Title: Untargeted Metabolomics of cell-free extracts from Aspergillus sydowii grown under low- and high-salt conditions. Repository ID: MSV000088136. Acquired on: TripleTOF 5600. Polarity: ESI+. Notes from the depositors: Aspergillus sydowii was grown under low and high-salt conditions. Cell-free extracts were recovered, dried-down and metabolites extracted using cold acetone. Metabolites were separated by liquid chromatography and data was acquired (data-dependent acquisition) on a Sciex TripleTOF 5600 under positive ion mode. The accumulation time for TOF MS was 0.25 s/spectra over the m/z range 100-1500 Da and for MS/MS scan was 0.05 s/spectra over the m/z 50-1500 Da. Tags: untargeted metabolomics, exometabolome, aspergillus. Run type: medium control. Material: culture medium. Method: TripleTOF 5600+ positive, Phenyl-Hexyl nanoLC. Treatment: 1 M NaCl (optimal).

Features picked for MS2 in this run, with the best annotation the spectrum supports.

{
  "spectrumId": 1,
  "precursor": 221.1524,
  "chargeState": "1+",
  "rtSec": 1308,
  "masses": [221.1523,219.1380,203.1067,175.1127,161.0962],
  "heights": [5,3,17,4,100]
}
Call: C14H21O2+; most likely C14H20O2 as [M+H]+. No structure assigned. Estimated probability 0.96.
Ranked candidates for C14H20O2 [M+H]+: 2,6-Di-tert-butyl-1,4-benzoquinone, CC(C)(C)C1=CC(=O)C=C(C(C)(C)C)C1=O (0.08); CC(C)(C)C1=CC(=O)C(C(C)(C)C)=CC1=O (0.04); something else (0.88)
Fragment ions: 161.0962: C11H13O+ (loss of C3H8O); 175.1127: C12H15O+ (loss of C2H6O); 221.1523: C14H21O2+ precursor

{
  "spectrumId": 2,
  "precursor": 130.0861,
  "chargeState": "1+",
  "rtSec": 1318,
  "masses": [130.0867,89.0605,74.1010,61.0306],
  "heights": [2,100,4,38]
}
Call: Ion formula C6H12NO2+; adduct and structure open. Estimated probability 1.00.
Fragment ions: 89.0605: C4H9O2+ (loss of C2H3N); 130.0867: C6H12NO2+ precursor

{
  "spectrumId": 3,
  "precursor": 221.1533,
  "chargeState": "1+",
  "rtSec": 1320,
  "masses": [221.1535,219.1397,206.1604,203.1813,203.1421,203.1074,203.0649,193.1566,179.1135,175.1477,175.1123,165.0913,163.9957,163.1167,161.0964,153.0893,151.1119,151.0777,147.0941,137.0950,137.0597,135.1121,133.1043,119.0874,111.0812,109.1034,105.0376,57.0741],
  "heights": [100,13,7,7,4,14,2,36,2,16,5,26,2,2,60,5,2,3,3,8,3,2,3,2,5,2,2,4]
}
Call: Ion formula C14H21O2+; adduct and structure open. Estimated probability 1.00.
Fragment ions: 111.0812: C7H11O+; 137.0597: C8H9O2+ (loss of C6H12); 137.0950: C9H13O+ (loss of C5H8O); 153.0893: C9H13O2+ (loss of C5H8); 161.0964: C11H13O+ (loss of C3H8O); 165.0913: C10H13O2+ (loss of C4H8); 175.1123: C12H15O+ (loss of C2H6O); 175.1477: C13H19+ (loss of CH2O2); 193.1566: C13H21O+ (loss of CO); 203.1421: C14H19O+ (loss of H2O); 221.1535: C14H21O2+ precursor

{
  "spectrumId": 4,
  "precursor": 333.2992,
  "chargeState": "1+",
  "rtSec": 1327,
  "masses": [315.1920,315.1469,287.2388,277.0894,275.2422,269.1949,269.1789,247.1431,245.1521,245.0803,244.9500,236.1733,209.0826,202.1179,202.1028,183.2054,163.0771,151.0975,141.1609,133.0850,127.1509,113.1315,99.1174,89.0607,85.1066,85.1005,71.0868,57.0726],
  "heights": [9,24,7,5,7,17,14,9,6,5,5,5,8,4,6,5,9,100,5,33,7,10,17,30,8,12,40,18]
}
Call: C19H41O4+; most likely C19H40O4 as [M+H]+. No structure assigned. Class: Organooxygen compounds. Estimated probability 0.91.
Ranked candidates for C19H40O4 [M+H]+: 2-[2-(2-tridecoxyethoxy)ethoxy]ethanol, CCCCCCCCCCCCCOCCOCCOCCO (0.38); 2-[2-[2-(2-pentyloctoxy)ethoxy]ethoxy]ethanol, CCCCCCC(CCCCC)COCCOCCOCCO (0.05); 2-[2-[2-(11-methyldodecoxy)ethoxy]ethoxy]ethanol, CC(C)CCCCCCCCCCOCCOCCOCCO (0.04); 1-[2-[2-(2-pentoxyethoxy)ethoxy]ethoxy]octane, CCCCCCCCOCCOCCOCCOCCCCC (0.04); 2-[2-(2-tridecan-6-yloxyethoxy)ethoxy]ethanol, CCCCCCCC(CCCCC)OCCOCCOCCO (0.03); something else (0.46)
Fragment ions: 71.0868: C5H11+; 85.1005: C6H13+; 99.1174: C7H15+; 113.1315: C8H17+; 151.0975: C6H15O4+

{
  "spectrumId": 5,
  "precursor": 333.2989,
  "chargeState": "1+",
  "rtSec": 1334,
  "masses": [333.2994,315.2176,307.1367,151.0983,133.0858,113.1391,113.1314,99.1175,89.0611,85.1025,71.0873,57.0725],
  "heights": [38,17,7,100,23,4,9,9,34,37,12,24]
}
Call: Ion formula C19H41O4+; adduct and structure open. Class: Organooxygen compounds. Estimated probability 1.00.
Fragment ions: 71.0873: C5H11+; 85.1025: C6H13+; 99.1175: C7H15+; 113.1314: C8H17+; 151.0983: C6H15O4+; 333.2994: C19H41O4+ precursor

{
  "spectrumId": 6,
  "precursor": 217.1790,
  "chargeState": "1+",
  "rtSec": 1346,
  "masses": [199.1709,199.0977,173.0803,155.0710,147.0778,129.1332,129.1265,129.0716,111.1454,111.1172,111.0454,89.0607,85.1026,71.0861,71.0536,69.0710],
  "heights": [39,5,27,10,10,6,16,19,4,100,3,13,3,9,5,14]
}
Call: C12H25O3+; most likely C12H24O3 as [M+H]+. No structure assigned. Estimated probability 0.95.
Ranked candidates for C12H24O3 [M+H]+: CC(C)C(=O)OCC(C)(C)C(O)C(C)C (0.20); 3-hydroxy-2,4,4-trimethylpentyl 2-methylpropanoate, CC(C)C(=O)OCC(C)C(O)C(C)(C)C (0.03); Propanoic acid, 2-methyl-, 2-ethyl-3-hydroxyhexyl ester, CCCC(O)C(CC)COC(=O)C(C)C (0.03); something else (0.74)
Fragment ions: 69.0710: C5H9+; 71.0861: C5H11+; 111.1172: C8H15+; 129.1265: C8H17O+ (loss of C4H8O2); 199.1709: C12H23O2+ (loss of H2O)

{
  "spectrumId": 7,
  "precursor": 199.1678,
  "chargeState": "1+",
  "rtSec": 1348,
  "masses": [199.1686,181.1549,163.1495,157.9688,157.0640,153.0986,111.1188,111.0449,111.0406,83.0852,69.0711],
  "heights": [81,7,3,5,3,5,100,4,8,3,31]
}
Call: Ion formula C12H23O2+; adduct and structure open. Estimated probability 0.92.
Fragment ions: 69.0711: C5H9+; 111.1188: C8H15+ (loss of C4H8O2); 199.1686: C12H23O2+ precursor

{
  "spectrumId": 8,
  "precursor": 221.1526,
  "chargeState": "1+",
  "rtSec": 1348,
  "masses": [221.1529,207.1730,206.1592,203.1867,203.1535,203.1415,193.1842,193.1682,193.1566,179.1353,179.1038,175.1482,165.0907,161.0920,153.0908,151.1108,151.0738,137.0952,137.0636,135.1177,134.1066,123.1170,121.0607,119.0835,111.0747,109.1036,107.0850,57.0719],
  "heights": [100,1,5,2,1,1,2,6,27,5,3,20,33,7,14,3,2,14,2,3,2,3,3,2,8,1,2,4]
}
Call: C14H21O2+; most likely C14H20O2 as [M+H]+. No structure assigned. Estimated probability 0.92.
Ranked candidates for C14H20O2 [M+H]+: 2,6-Di-tert-butyl-1,4-benzoquinone, CC(C)(C)C1=CC(=O)C=C(C(C)(C)C)C1=O (0.15); 3,5-Di-tert-butyl-o-benzoquinone, CC(C)(C)C1=CC(=O)C(=O)C(C(C)(C)C)=C1 (0.11); CC(C)(C)C1=CC(=O)C(C(C)(C)C)=CC1=O (0.05); something else (0.69)
Fragment ions: 107.0850: C8H11+; 123.1170: C9H15+ (loss of C5H6O2); 135.1177: C10H15+ (loss of C4H6O2); 137.0952: C9H13O+ (loss of C5H8O); 151.0738: C9H11O2+ (loss of C5H10); 151.1108: C10H15O+ (loss of C4H6O); 153.0908: C9H13O2+ (loss of C5H8); 165.0907: C10H13O2+ (loss of C4H8); 175.1482: C13H19+ (loss of CH2O2); 193.1566: C13H21O+ (loss of CO); 203.1415: C14H19O+ (loss of H2O); 221.1529: C14H21O2+ precursor

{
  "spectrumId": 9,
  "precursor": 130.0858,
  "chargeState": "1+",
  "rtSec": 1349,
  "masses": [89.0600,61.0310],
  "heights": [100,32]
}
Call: Ion formula C6H12NO2+; adduct and structure open. Estimated probability 1.00.
Fragment ions: 89.0600: C4H9O2+ (loss of C2H3N)

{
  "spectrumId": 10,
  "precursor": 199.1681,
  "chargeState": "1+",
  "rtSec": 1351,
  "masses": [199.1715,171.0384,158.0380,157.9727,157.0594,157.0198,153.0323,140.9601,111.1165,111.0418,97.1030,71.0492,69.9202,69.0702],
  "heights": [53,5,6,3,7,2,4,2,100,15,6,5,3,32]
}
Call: Ion formula C12H23O2+; adduct and structure open. Estimated probability 0.92.
Fragment ions: 69.0702: C5H9+; 71.0492: C4H7O+; 97.1030: C7H13+; 111.1165: C8H15+ (loss of C4H8O2); 199.1715: C12H23O2+ precursor

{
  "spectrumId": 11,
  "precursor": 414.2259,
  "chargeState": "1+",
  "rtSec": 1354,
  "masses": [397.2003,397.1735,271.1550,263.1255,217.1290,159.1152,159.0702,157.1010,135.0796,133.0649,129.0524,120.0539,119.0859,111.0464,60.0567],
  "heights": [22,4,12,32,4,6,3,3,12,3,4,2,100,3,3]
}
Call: Ion formula C24H32NO5+; adduct and structure open. Estimated probability 0.99.
Fragment ions: 119.0859: C9H11+; 135.0796: C9H11O+; 159.1152: C12H15+; 263.1255: C15H19O4+; 271.1550: C14H23O5+; 397.2003: C24H29O5+ (loss of NH3)

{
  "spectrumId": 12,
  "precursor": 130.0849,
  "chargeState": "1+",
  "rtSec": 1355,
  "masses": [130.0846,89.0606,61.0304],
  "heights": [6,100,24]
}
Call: Ion formula C6H12NO2+; adduct and structure open. Estimated probability 1.00.
Fragment ions: 89.0606: C4H9O2+ (loss of C2H3N); 130.0846: C6H12NO2+ precursor

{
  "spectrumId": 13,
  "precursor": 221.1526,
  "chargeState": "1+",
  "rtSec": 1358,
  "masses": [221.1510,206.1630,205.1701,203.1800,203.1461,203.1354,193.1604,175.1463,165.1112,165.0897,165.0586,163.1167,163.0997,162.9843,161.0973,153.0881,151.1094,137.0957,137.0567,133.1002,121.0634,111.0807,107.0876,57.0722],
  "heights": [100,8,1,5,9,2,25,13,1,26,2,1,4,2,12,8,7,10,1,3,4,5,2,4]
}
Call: C14H21O2+; most likely C14H20O2 as [M+H]+. No structure assigned. Estimated probability 0.94.
Ranked candidates for C14H20O2 [M+H]+: 2,6-Di-tert-butyl-1,4-benzoquinone, CC(C)(C)C1=CC(=O)C=C(C(C)(C)C)C1=O (0.15); 3,5-Di-tert-butyl-o-benzoquinone, CC(C)(C)C1=CC(=O)C(=O)C(C(C)(C)C)=C1 (0.11); CC(C)(C)C1=CC(=O)C(C(C)(C)C)=CC1=O (0.05); something else (0.69)
Fragment ions: 111.0807: C7H11O+; 121.0634: C8H9O+; 133.1002: C10H13+ (loss of C4H8O2); 137.0957: C9H13O+ (loss of C5H8O); 161.0973: C11H13O+ (loss of C3H8O); 165.0897: C10H13O2+ (loss of C4H8); 175.1463: C13H19+ (loss of CH2O2); 193.1604: C13H21O+ (loss of CO)

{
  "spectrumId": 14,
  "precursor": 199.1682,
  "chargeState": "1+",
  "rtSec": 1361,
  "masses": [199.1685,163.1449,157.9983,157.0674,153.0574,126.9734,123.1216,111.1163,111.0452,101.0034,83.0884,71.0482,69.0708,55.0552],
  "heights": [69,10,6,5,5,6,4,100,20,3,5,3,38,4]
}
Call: Ion formula C12H23O2+; adduct and structure open. Estimated probability 0.92.
Fragment ions: 55.0552: C4H7+; 69.0708: C5H9+; 111.1163: C8H15+ (loss of C4H8O2); 199.1685: C12H23O2+ precursor

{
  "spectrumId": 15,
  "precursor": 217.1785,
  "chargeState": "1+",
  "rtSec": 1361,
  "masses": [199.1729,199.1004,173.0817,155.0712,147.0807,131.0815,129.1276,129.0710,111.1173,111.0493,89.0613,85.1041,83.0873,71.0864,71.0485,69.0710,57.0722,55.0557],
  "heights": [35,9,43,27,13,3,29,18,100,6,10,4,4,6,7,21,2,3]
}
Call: C12H25O3+; most likely C12H24O3 as [M+H]+. No structure assigned. Estimated probability 0.95.
Ranked candidates for C12H24O3 [M+H]+: CC(C)C(=O)OCC(C)(C)C(O)C(C)C (0.20); 3-hydroxy-2,4,4-trimethylpentyl 2-methylpropanoate, CC(C)C(=O)OCC(C)C(O)C(C)(C)C (0.03); Propanoic acid, 2-methyl-, 2-ethyl-3-hydroxyhexyl ester, CCCC(O)C(CC)COC(=O)C(C)C (0.03); something else (0.74)
Fragment ions: 69.0710: C5H9+; 71.0485: C4H7O+; 71.0864: C5H11+; 111.1173: C8H15+; 129.1276: C8H17O+ (loss of C4H8O2)

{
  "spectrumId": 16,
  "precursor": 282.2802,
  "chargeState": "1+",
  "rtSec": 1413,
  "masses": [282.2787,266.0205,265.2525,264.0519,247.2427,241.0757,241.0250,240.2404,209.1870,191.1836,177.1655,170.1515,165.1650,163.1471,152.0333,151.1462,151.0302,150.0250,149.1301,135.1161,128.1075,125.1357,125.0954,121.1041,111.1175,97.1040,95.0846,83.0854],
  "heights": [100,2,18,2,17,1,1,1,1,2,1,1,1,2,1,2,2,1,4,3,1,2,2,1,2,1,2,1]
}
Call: Ion formula C18H36NO+; adduct and structure open. Estimated probability 0.97.
Fragment ions: 83.0854: C6H11+; 95.0846: C7H11+; 111.1175: C8H15+; 125.0954: C8H13O+; 128.1075: C7H14NO+; 135.1161: C10H15+; 165.1650: C12H21+; 247.2427: C18H31+ (loss of H2O + NH3); 265.2525: C18H33O+ (loss of NH3); 282.2787: C18H36NO+ precursor

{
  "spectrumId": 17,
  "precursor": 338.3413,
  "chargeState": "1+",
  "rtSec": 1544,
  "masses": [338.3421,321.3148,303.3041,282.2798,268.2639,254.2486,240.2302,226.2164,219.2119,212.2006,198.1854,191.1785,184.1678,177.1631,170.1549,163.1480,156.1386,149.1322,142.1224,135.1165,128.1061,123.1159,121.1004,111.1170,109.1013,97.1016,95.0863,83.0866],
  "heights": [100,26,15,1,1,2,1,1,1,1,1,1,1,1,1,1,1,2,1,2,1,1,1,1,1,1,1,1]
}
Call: [M+H]+ of FA 22:1 amide, C22H43NO; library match, given at the level the spectrum supports.
Fragment ions: 97.1016: C7H13+; 109.1013: C8H13+; 111.1170: C8H15+; 121.1004: C9H13+; 123.1159: C9H15+; 128.1061: C7H14NO+; 135.1165: C10H15+; 142.1224: C8H16NO+; 149.1322: C11H17+; 156.1386: C9H18NO+; 163.1480: C12H19+; 170.1549: C10H20NO+; 177.1631: C13H21+; 184.1678: C11H22NO+; 198.1854: C12H24NO+; 212.2006: C13H26NO+; 226.2164: C14H28NO+; 240.2302: C15H30NO+ (loss of C7H14); 254.2486: C16H32NO+ (loss of C6H12); 268.2639: C17H34NO+ (loss of C5H10); 282.2798: C18H36NO+ (loss of C4H8); 303.3041: C22H39+ (loss of H2O + NH3); 321.3148: C22H41O+ (loss of NH3); 338.3421: C22H44NO+ precursor

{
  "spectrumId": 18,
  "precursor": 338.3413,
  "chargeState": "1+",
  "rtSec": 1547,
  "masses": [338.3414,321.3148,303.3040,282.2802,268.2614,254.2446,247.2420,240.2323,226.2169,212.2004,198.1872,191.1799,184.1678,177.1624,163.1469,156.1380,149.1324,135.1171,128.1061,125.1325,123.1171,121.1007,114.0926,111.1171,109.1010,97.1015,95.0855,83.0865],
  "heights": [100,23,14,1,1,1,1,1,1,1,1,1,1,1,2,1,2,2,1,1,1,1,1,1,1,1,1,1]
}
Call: [M+H]+ of C22H43NO. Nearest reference: FA 22:1 amide; the fit is partial. The chain is known only by its carbons and double bonds.
Fragment ions: 97.1015: C7H13+; 109.1010: C8H13+; 111.1171: C8H15+; 114.0926: C6H12NO+; 121.1007: C9H13+; 123.1171: C9H15+; 125.1325: C9H17+; 128.1061: C7H14NO+; 135.1171: C10H15+; 149.1324: C11H17+; 156.1380: C9H18NO+; 163.1469: C12H19+; 177.1624: C13H21+; 184.1678: C11H22NO+; 198.1872: C12H24NO+; 212.2004: C13H26NO+; 226.2169: C14H28NO+; 240.2323: C15H30NO+ (loss of C7H14); 268.2614: C17H34NO+ (loss of C5H10); 282.2802: C18H36NO+ (loss of C4H8); 303.3040: C22H39+ (loss of H2O + NH3); 321.3148: C22H41O+ (loss of NH3); 338.3414: C22H44NO+ precursor

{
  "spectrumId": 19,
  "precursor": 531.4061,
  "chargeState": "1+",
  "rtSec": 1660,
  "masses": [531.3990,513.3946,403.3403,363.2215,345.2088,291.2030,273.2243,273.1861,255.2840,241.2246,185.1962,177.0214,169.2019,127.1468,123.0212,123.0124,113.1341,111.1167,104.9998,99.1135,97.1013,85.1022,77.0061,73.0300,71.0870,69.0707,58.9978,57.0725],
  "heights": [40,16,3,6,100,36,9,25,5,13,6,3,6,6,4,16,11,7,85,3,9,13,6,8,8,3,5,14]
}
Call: [M+H]+ of C30H58O5S: CCCCCCCCCCCCOC(=O)CCSCCC(=O)OCCCCCCC(O)CCCCC, or an isomer much like it. Estimated probability 0.91.
Ranked candidates for C30H58O5S [M+H]+: Didodecyl 3,3'-sulphinylbispropionate, CCCCCCCCCCCCOC(=O)CC[S+]([O-])CCC(=O)OCCCCCCCCCCCC (0.21); CCCCCCCCCCCCOC(=O)CCSCCC(=O)OCCCCCCC(O)CCCCC (0.12); something else (0.67)
Fragment ions: 71.0870: C5H11+; 73.0300: C3H5O2+; 77.0061: C2H5OS+; 85.1022: C6H13+; 97.1013: C7H13+; 104.9998: C3H5O2S+; 111.1167: C8H15+; 113.1341: C8H17+; 123.0124: C3H7O3S+; 127.1468: C9H19+; 345.2088: C18H33O4S+; 363.2215: C18H35O5S+; 513.3946: C30H57O4S+ (loss of H2O)

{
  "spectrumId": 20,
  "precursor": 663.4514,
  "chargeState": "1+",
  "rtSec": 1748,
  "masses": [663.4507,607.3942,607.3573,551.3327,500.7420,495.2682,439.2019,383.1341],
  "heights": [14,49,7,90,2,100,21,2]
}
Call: C42H63O4P, seen as [M+H]+. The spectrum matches Tris(2,4-di-tert-butylphenyl)phosphate, CC(C)(C)c1ccc(OP(=O)(Oc2ccc(C(C)(C)C)cc2C(C)(C)C)Oc2ccc(C(C)(C)C)cc2C(C)(C)C)c(C(C)(C)C)c1 (MSI level 2).
Fragment ions: 439.2019: C26H32O4P+; 495.2682: C30H40O4P+; 551.3327: C34H48O4P+; 607.3942: C38H56O4P+ (loss of C4H8); 663.4507: C42H64O4P+ precursor
